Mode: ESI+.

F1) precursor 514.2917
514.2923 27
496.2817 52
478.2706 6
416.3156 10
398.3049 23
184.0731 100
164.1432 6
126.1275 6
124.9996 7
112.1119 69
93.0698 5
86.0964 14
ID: [M+H]+ of LPC 18:5, C26H44NO7P (rule-based lipid annotation). The chain is known only by its carbons and double bonds. Observed at 9.2 min.
Annotated peaks: m/z 86.0964 C5H12N+ | m/z 93.0698 C7H9+ | m/z 112.1119 C7H14N+ | m/z 124.9996 C2H6O4P+ | m/z 126.1275 C8H16N+ | m/z 164.1432 C11H18N+ | m/z 184.0731 C5H15NO4P+ | m/z 416.3156 C26H42NO3+ (loss of H3PO4) | m/z 478.2706 C26H41NO5P+ (loss of 2 H2O) | m/z 496.2817 C26H43NO6P+ (loss of H2O) | m/z 514.2923 C26H45NO7P+ (precursor)

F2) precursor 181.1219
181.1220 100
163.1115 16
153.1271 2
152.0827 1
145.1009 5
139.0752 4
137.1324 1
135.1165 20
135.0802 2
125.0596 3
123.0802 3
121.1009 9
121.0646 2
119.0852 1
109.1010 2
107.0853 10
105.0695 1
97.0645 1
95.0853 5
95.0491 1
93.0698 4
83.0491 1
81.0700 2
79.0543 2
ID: Dihydroactinidiolide, C11H16O2, [M+H]+, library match (level 2). SMILES CC1(C)CCCC2(C)OC(=O)C=C12. Observed at 7.8 min.
Annotated peaks: m/z 79.0543 C6H7+ (loss of C5H10O2) | m/z 81.0700 C6H9+ (loss of C5H8O2) | m/z 93.0698 C7H9+ (loss of C4H8O2) | m/z 95.0853 C7H11+ (loss of C4H6O2) | m/z 97.0645 C6H9O+ (loss of C5H8O) | m/z 105.0695 C8H9+ (loss of C3H8O2) | m/z 107.0853 C8H11+ (loss of C3H6O2) | m/z 109.1010 C8H13+ (loss of C3H4O2) | m/z 119.0852 C9H11+ (loss of C2H6O2) | m/z 121.0646 C8H9O+ (loss of C3H8O) | m/z 121.1009 C9H13+ (loss of C2H4O2) | m/z 123.0802 C8H11O+ (loss of C3H6O) | m/z 125.0596 C7H9O2+ (loss of C4H8) | m/z 135.1165 C10H15+ (loss of CH2O2) | m/z 137.1324 C10H17+ (loss of CO2) | m/z 139.0752 C8H11O2+ (loss of C3H6) | m/z 153.1271 C10H17O+ (loss of CO) | m/z 163.1115 C11H15O+ (loss of H2O) | m/z 181.1220 C11H17O2+ (precursor)

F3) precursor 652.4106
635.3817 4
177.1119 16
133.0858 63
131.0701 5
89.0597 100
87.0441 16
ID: Level 3: C28H58O15 | [M+NH4]+ | HO-PEG14-OH or isomer | OCCOCCOCCOCCOCCOCCOCCOCCOCCOCCOCCOCCOCCOCCO. Observed at 4.7 min.
Annotated peaks: m/z 87.0441 C4H7O2+ | m/z 89.0597 C4H9O2+ | m/z 131.0701 C6H11O3+ | m/z 177.1119 C8H17O4+

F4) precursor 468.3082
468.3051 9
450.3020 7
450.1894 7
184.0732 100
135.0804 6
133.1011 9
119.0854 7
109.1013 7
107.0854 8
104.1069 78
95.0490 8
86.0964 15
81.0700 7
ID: Level 3: LPC 14:0 | C22H46NO7P | [M+H]+. Branching and the place of the chain on the backbone are not determined. Observed at 9.7 min.
Annotated peaks: m/z 81.0700 C6H9+ | m/z 86.0964 C5H12N+ | m/z 95.0490 C6H7O+ | m/z 104.1069 C5H14NO+ | m/z 107.0854 C8H11+ | m/z 109.1013 C8H13+ | m/z 119.0854 C9H11+ | m/z 135.0804 C9H11O+ | m/z 184.0732 C5H15NO4P+ | m/z 468.3051 C22H47NO7P+ (precursor)

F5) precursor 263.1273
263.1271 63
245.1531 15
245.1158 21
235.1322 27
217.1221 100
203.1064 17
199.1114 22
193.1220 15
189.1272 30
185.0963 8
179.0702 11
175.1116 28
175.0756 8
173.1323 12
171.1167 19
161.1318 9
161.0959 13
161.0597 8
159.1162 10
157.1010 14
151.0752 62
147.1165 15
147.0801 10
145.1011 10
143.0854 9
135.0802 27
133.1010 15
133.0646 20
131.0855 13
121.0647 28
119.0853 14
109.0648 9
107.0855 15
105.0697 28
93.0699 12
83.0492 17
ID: [M+H]+ of C15H18O4; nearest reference C1=CC(=O)C(CO)=C2C3OC(=O)C(C)C3CCC12C, or a close isomer. Observed at 6.3 min.
Annotated peaks: m/z 83.0492 C5H7O+ (loss of C10H12O3) | m/z 93.0699 C7H9+ (loss of C8H10O4) | m/z 105.0697 C8H9+ (loss of C7H10O4) | m/z 107.0855 C8H11+ (loss of C7H8O4) | m/z 119.0853 C9H11+ (loss of C6H8O4) | m/z 121.0647 C8H9O+ (loss of C7H10O3) | m/z 131.0855 C10H11+ (loss of C5H8O4) | m/z 133.0646 C9H9O+ (loss of C6H10O3) | m/z 135.0802 C9H11O+ (loss of C6H8O3) | m/z 143.0854 C11H11+ (loss of C4H8O4) | m/z 147.0801 C10H11O+ (loss of C5H8O3) | m/z 147.1165 C11H15+ (loss of C4H4O4) | m/z 157.1010 C12H13+ (loss of C3H6O4) | m/z 161.0959 C11H13O+ (loss of C4H6O3) | m/z 161.1318 C12H17+ (loss of C3H2O4) | m/z 171.1167 C13H15+ (loss of C2H4O4) | m/z 173.1323 C13H17+ (loss of C2H2O4) | m/z 175.0756 C11H11O2+ (loss of C4H8O2) | m/z 175.1116 C12H15O+ (loss of C3H4O3) | m/z 185.0963 C13H13O+ (loss of C2H6O3) | m/z 189.1272 C13H17O+ (loss of C2H2O3) | m/z 199.1114 C14H15O+ (loss of CH2O2 + H2O) | m/z 203.1064 C13H15O2+ (loss of C2H4O2) | m/z 217.1221 C14H17O2+ (loss of CH2O2) | m/z 245.1158 C15H17O3+ (loss of H2O) | m/z 263.1271 C15H19O4+ (precursor)

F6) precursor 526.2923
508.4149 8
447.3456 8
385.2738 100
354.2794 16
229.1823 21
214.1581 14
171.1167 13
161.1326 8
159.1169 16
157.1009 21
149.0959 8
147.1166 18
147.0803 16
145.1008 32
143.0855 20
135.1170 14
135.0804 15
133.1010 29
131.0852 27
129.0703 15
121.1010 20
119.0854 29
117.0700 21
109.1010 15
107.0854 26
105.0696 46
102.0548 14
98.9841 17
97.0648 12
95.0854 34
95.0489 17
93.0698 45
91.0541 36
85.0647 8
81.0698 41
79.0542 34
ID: Lipid: LPE 22:6 (C27H44NO7P, [M+H]+). Observed at 10.0 min.
Annotated peaks: m/z 79.0542 C6H7+ | m/z 81.0698 C6H9+ | m/z 85.0647 C5H9O+ | m/z 91.0541 C7H7+ | m/z 93.0698 C7H9+ | m/z 95.0489 C6H7O+ | m/z 95.0854 C7H11+ | m/z 97.0648 C6H9O+ | m/z 98.9841 H4O4P+ | m/z 102.0548 C4H8NO2+ | m/z 105.0696 C8H9+ | m/z 107.0854 C8H11+ | m/z 109.1010 C8H13+ | m/z 117.0700 C9H9+ | m/z 119.0854 C9H11+ | m/z 121.1010 C9H13+ | m/z 129.0703 C10H9+ | m/z 131.0852 C10H11+ | m/z 135.0804 C9H11O+ | m/z 135.1170 C10H15+ | m/z 143.0855 C11H11+ | m/z 147.0803 C10H11O+ | m/z 147.1166 C11H15+ | m/z 149.0959 C10H13O+ | m/z 157.1009 C12H13+ | m/z 159.1169 C12H15+ | m/z 161.1326 C12H17+ | m/z 171.1167 C13H15+ | m/z 214.1581 C15H20N+ | m/z 229.1823 C16H23N+• | m/z 354.2794 C24H36NO+ (loss of C3H9O6P) | m/z 385.2738 C25H37O3+ (loss of C2H8NO4P)

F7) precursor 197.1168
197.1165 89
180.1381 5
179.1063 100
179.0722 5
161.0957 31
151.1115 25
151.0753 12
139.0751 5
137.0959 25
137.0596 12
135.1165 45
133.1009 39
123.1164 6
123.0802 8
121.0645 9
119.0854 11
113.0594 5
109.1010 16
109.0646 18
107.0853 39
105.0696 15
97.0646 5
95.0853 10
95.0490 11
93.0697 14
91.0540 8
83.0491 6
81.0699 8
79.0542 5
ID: [M+H]+ of Loliolide (C11H16O3); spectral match. CC1(C)CC(O)CC2(C)OC(=O)C=C12. Observed at 4.9 min.
Annotated peaks: m/z 79.0542 C6H7+ (loss of C5H10O3) | m/z 81.0699 C6H9+ (loss of C5H8O3) | m/z 83.0491 C5H7O+ (loss of C6H10O2) | m/z 91.0540 C7H7+ (loss of C4H10O3) | m/z 93.0697 C7H9+ (loss of C4H8O3) | m/z 95.0490 C6H7O+ (loss of C5H10O2) | m/z 95.0853 C7H11+ (loss of C4H6O3) | m/z 105.0696 C8H9+ (loss of C3H8O3) | m/z 107.0853 C8H11+ (loss of C3H6O3) | m/z 109.0646 C7H9O+ (loss of C4H8O2) | m/z 109.1010 C8H13+ (loss of C3H4O3) | m/z 113.0594 C6H9O2+ (loss of C5H8O) | m/z 119.0854 C9H11+ (loss of C2H6O3) | m/z 121.0645 C8H9O+ (loss of C3H8O2) | m/z 123.0802 C8H11O+ (loss of C3H6O2) | m/z 123.1164 C9H15+ (loss of C2H2O3) | m/z 135.1165 C10H15+ (loss of CH2O3) | m/z 137.0596 C8H9O2+ (loss of C3H8O) | m/z 137.0959 C9H13O+ (loss of C2H4O2) | m/z 151.0753 C9H11O2+ (loss of C2H6O) | m/z 151.1115 C10H15O+ (loss of CH2O2) | m/z 161.0957 C11H13O+ (loss of 2 H2O) | m/z 179.1063 C11H15O2+ (loss of H2O) | m/z 197.1165 C11H17O3+ (precursor)

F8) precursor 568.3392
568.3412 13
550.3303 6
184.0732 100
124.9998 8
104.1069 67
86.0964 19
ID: Fragments are those of a lysophosphatidylcholine. Mass fits LPC 22:6, C30H50NO7P, as [M+H]+. The chain is known only by its carbons and double bonds. Observed at 10.0 min.
Annotated peaks: m/z 86.0964 C5H12N+ | m/z 104.1069 C5H14NO+ | m/z 124.9998 C2H6O4P+ | m/z 184.0732 C5H15NO4P+ | m/z 550.3303 C30H49NO6P+ (loss of H2O) | m/z 568.3412 C30H51NO7P+ (precursor)

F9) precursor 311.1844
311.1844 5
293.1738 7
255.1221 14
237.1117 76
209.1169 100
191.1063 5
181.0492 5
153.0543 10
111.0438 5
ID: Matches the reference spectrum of pranolium. Formula C18H26NO2, ion [M+Na]+, structure CC(C)[N+](C)(C)CC(O)COc1cccc2ccccc12. Observed at 9.2 min.
Annotated peaks: m/z 111.0438 C6H7O2+ | m/z 191.1063 C12H15O2+ (loss of C6H11NNa) | m/z 209.1169 C13H16NNa+• | m/z 237.1117 C14H16NNaO+• | m/z 255.1221 C14H18NNaO2+• | m/z 311.1844 C18H26NNaO2+ (precursor)

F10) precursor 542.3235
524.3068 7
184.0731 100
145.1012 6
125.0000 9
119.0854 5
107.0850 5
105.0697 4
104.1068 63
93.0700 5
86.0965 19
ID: Fragments are those of a lysophosphatidylcholine. Mass fits LPC 20:5, C28H48NO7P, as [M+H]+. Double-bond position and branching are not determined. Observed at 9.8 min.
Annotated peaks: m/z 86.0965 C5H12N+ | m/z 93.0700 C7H9+ | m/z 104.1068 C5H14NO+ | m/z 105.0697 C8H9+ | m/z 107.0850 C8H11+ | m/z 119.0854 C9H11+ | m/z 125.0000 C2H6O4P+ | m/z 184.0731 C5H15NO4P+

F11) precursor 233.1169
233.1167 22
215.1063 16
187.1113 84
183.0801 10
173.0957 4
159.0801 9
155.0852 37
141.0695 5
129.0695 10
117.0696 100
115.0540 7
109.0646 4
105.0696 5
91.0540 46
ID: C14H16O3, seen as [M+H]+. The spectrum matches Dihydrokavain, c1cccc(CCC2CC(OC)=CC(=O)O2)c1 (MSI level 2). Observed at 8.5 min.
Annotated peaks: m/z 91.0540 C7H7+ benzyl/tropylium | m/z 105.0696 C8H9+ (piece *CCc1ccccc1) | m/z 109.0646 C7H9O+ (loss of C7H8O2) | m/z 115.0540 C9H7+ (loss of C5H10O3) | m/z 117.0696 C9H9+ (loss of C5H8O3) | m/z 129.0695 C10H9+ (loss of C4H8O3) | m/z 141.0695 C11H9+ (loss of C3H8O3) | m/z 155.0852 C12H11+ (loss of C2H6O3) | m/z 159.0801 C11H11O+ (loss of C3H6O2) | m/z 173.0957 C12H13O+ (loss of C2H4O2) | m/z 183.0801 C13H11O+ (loss of CH6O2) | m/z 187.1113 C13H15O+ (loss of CH2O2) | m/z 215.1063 C14H15O2+ (loss of H2O) | m/z 233.1167 C14H17O3+ (precursor)

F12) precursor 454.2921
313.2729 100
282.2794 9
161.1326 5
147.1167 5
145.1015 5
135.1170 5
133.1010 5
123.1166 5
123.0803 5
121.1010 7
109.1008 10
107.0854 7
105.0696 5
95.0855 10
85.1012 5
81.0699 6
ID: lysophosphatidylethanolamine; LPE 16:0; C21H44NO7P; [M+H]+. Observed at 10.2 min.
Annotated peaks: m/z 81.0699 C6H9+ | m/z 85.1012 C6H13+ | m/z 95.0855 C7H11+ | m/z 105.0696 C8H9+ | m/z 107.0854 C8H11+ | m/z 109.1008 C8H13+ | m/z 121.1010 C9H13+ | m/z 123.0803 C8H11O+ | m/z 123.1166 C9H15+ | m/z 135.1170 C10H15+ | m/z 147.1167 C11H15+ | m/z 161.1326 C12H17+ | m/z 282.2794 C18H36NO+ (loss of C3H9O6P) | m/z 313.2729 C19H37O3+ (loss of C2H8NO4P)

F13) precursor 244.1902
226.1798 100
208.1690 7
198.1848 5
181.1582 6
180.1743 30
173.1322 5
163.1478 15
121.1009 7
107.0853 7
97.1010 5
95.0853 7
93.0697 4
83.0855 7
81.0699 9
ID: Level 2: N-Undecanoylglycine | C13H25NO3 | [M+H]+ | CCCCCCCCCCC(=O)NCC(=O)O Chain isomers are possible. Observed at 7.3 min.
Annotated peaks: m/z 81.0699 C6H9+ (loss of C7H17NO3) | m/z 83.0855 C6H11+ (loss of C7H15NO3) | m/z 95.0853 C7H11+ (loss of C6H15NO3) | m/z 97.1010 C7H13+ (loss of C6H13NO3) | m/z 107.0853 C8H11+ (loss of C5H15NO3) | m/z 121.1009 C9H13+ (loss of C4H13NO3) | m/z 163.1478 C12H19+ (loss of CH7NO3) | m/z 173.1322 C13H17+ (loss of H9NO3) | m/z 180.1743 C12H22N+ (loss of CH2O2 + H2O) | m/z 181.1582 C12H21O+ (loss of CH5NO2) | m/z 198.1848 C12H24NO+ (loss of CH2O2) | m/z 226.1798 C13H24NO2+ (loss of H2O)

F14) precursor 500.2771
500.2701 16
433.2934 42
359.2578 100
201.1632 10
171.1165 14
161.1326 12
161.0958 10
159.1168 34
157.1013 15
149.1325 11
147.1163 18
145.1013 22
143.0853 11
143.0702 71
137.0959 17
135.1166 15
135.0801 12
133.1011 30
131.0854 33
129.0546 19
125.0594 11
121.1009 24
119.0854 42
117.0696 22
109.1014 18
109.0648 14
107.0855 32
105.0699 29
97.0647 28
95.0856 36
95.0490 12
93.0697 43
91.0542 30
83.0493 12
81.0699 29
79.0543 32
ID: Fragments are those of a lysophosphatidylethanolamine. Mass fits LPE 20:5, C25H42NO7P, as [M+H]+. Observed at 9.7 min.
Annotated peaks: m/z 79.0543 C6H7+ | m/z 81.0699 C6H9+ | m/z 83.0493 C5H7O+ | m/z 91.0542 C7H7+ | m/z 93.0697 C7H9+ | m/z 95.0490 C6H7O+ | m/z 95.0856 C7H11+ | m/z 97.0647 C6H9O+ | m/z 105.0699 C8H9+ | m/z 107.0855 C8H11+ | m/z 109.0648 C7H9O+ | m/z 109.1014 C8H13+ | m/z 117.0696 C9H9+ | m/z 119.0854 C9H11+ | m/z 121.1009 C9H13+ | m/z 125.0594 C7H9O2+ | m/z 129.0546 C6H9O3+ | m/z 131.0854 C10H11+ | m/z 135.0801 C9H11O+ | m/z 135.1166 C10H15+ | m/z 137.0959 C9H13O+ | m/z 143.0702 C7H11O3+ | m/z 143.0853 C11H11+ | m/z 147.1163 C11H15+ | m/z 149.1325 C11H17+ | m/z 157.1013 C12H13+ | m/z 159.1168 C12H15+ | m/z 161.0958 C11H13O+ | m/z 161.1326 C12H17+ | m/z 171.1165 C13H15+ | m/z 201.1632 C15H21+ | m/z 359.2578 C23H35O3+ (loss of C2H8NO4P)

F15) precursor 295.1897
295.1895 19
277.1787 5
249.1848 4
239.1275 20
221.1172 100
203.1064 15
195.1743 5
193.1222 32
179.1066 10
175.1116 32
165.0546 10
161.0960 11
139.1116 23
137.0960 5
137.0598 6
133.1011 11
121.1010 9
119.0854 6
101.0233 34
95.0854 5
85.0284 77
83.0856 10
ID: [M+H]+ of C17H26O4. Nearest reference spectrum 6-Gingerol, CCCCCC(O)CC(=O)CCc1ccc(O)c(OC)c1; the fit is partial, so an isomer is as likely. Observed at 9.6 min.
Annotated peaks: m/z 85.0284 C4H5O2+ | m/z 101.0233 C4H5O3+ (loss of C13H22O) | m/z 121.1010 C9H13+ (loss of C8H14O4) | m/z 139.1116 C9H15O+ (loss of C8H12O3) | m/z 165.0546 C9H9O3+ (loss of C8H18O) | m/z 175.1116 C12H15O+ (loss of C5H12O3) | m/z 179.1066 C11H15O2+ (loss of C6H12O2) | m/z 193.1222 C12H17O2+ (loss of C5H10O2) | m/z 221.1172 C13H17O3+ (loss of C4H10O) | m/z 239.1275 C13H19O4+ (loss of C4H8) | m/z 295.1895 C17H27O4+ (precursor)

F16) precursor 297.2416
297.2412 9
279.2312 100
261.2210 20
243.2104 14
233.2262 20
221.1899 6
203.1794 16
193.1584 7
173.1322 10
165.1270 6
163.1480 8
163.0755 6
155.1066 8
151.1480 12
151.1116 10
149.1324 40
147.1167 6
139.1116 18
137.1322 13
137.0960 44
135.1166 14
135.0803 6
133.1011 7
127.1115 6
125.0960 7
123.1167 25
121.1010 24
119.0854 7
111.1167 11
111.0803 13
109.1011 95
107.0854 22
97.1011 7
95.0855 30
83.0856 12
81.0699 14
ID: Level 3: C18H32O3 | [M+H]+ | FA 18:2;O or isomer. Observed at 10.2 min.
Annotated peaks: m/z 81.0699 C6H9+ | m/z 83.0856 C6H11+ | m/z 95.0855 C7H11+ | m/z 97.1011 C7H13+ | m/z 107.0854 C8H11+ (loss of C10H22O3) | m/z 109.1011 C8H13+ (loss of C10H20O3) | m/z 111.1167 C8H15+ (loss of C10H18O3) | m/z 121.1010 C9H13+ (loss of C9H20O3) | m/z 123.1167 C9H15+ (loss of C9H18O3) | m/z 125.0960 C8H13O+ (loss of C10H20O2) | m/z 135.1166 C10H15+ (loss of C8H18O3) | m/z 137.1322 C10H17+ (loss of C8H16O3) | m/z 139.1116 C9H15O+ (loss of C9H18O2) | m/z 147.1167 C11H15+ (loss of C7H18O3) | m/z 149.1324 C11H17+ (loss of C7H16O3) | m/z 151.1480 C11H19+ (loss of C7H14O3) | m/z 163.1480 C12H19+ (loss of C6H14O3) | m/z 165.1270 C11H17O+ (loss of C7H16O2) | m/z 233.2262 C17H29+ (loss of CH2O2 + H2O) | m/z 243.2104 C18H27+ (loss of 3 H2O) | m/z 261.2210 C18H29O+ (loss of 2 H2O) | m/z 279.2312 C18H31O2+ (loss of H2O) | m/z 297.2412 C18H33O3+ (precursor)

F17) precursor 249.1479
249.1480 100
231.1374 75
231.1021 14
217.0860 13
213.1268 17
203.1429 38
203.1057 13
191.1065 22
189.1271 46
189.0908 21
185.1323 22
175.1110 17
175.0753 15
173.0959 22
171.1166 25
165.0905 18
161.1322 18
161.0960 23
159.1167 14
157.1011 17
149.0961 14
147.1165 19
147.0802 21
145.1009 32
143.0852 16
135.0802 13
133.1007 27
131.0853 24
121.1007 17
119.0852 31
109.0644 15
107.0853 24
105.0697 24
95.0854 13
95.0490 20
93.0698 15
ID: C15H20O3, [M+H]+: parthenolide or an isomer (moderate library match). C1(=C)C(=O)OC2C1CCC(C)=CCCC1(C)OC21 The spectrum does not separate it from Damsin (C=C1C(=O)OC2C1CCC(C)C1CCC(=O)C12C). Observed at 8.0 min.
Annotated peaks: m/z 93.0698 C7H9+ (loss of C8H12O3) | m/z 95.0854 C7H11+ (loss of C8H10O3) | m/z 105.0697 C8H9+ (loss of C7H12O3) | m/z 107.0853 C8H11+ (loss of C7H10O3) | m/z 109.0644 C7H9O+ (loss of C8H12O2) | m/z 119.0852 C9H11+ (loss of C6H10O3) | m/z 121.1007 C9H13+ (loss of C6H8O3) | m/z 131.0853 C10H11+ (loss of C5H10O3) | m/z 143.0852 C11H11+ (loss of C4H10O3) | m/z 147.0802 C10H11O+ (loss of C5H10O2) | m/z 147.1165 C11H15+ (loss of C4H6O3) | m/z 157.1011 C12H13+ (loss of C3H8O3) | m/z 159.1167 C12H15+ (loss of C3H6O3) | m/z 161.0960 C11H13O+ (loss of C4H8O2) | m/z 161.1322 C12H17+ (loss of C3H4O3) | m/z 171.1166 C13H15+ (loss of C2H6O3) | m/z 173.0959 C12H13O+ (loss of C3H8O2) | m/z 175.0753 C11H11O2+ (loss of C4H10O) | m/z 175.1110 C12H15O+ (loss of C3H6O2) | m/z 185.1323 C14H17+ (loss of CH2O2 + H2O) | m/z 189.0908 C12H13O2+ (loss of C3H8O) | m/z 189.1271 C13H17O+ (loss of C2H4O2) | m/z 191.1065 C12H15O2+ (loss of C3H6O) | m/z 203.1057 C13H15O2+ (loss of C2H6O) | m/z 203.1429 C14H19O+ (loss of CH2O2) | m/z 213.1268 C15H17O+ (loss of 2 H2O) | m/z 231.1374 C15H19O2+ (loss of H2O) | m/z 249.1480 C15H21O3+ (precursor)

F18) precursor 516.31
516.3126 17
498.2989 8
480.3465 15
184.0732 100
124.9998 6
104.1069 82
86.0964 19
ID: [M+H]+ of LPC 18:4, C26H46NO7P (rule-based lipid annotation). The chain is known only by its carbons and double bonds. Observed at 9.5 min.
Annotated peaks: m/z 86.0964 C5H12N+ | m/z 104.1069 C5H14NO+ | m/z 124.9998 C2H6O4P+ | m/z 184.0732 C5H15NO4P+ | m/z 498.2989 C26H45NO6P+ (loss of H2O) | m/z 516.3126 C26H47NO7P+ (precursor)
